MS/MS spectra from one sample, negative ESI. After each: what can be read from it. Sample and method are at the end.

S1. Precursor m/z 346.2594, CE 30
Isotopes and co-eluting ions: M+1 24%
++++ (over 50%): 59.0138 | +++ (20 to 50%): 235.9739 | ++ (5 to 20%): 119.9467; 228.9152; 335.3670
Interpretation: Ion formula C18H36NO5-; adduct and structure open. Confidence 0.98. RT 23.9 min.
Possible structures for C16H33NO3 [M+CH3COO]- (probability): 0.28 Lauryl diethanolamide, CCCCCCCCCCCC(=O)N(CCO)CCO | 0.04 N-[2-(2-hydroxyethoxy)ethyl]dodecanamide, CCCCCCCCCCCC(=O)NCCOCCO | 0.68 other
Assigned peaks: 59.0138: C2H3O2-

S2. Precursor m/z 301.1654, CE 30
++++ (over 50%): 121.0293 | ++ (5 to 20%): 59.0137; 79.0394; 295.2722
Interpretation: Ion formula C15H25O6-; adduct and structure open. Confidence 0.97. RT 23.9 min.
Assigned peaks: 121.0293: C7H5O2- | 79.0394: C2H7O3- | 59.0137: C2H3O2-

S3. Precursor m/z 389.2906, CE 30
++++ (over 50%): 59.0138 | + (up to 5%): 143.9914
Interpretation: Ion formula C21H41O6-; adduct and structure open. Confidence 0.91. RT 23.9 min.
Assigned peaks: 59.0138: C2H3O2-

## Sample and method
Organism or sample type: Caenorhabditis elegans
Acquired on: Thermo Orbitrap ID-X Tribrid
Method: negative mode lipidomics, C18
Genotype: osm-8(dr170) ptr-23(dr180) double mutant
Medium: NGM plates with OP50, 51 mM NaCl
Time: day 1 adult
Material: whole worms (day 1 adults)
Sample metadata: sample source: C.Elegans tissue
Dataset: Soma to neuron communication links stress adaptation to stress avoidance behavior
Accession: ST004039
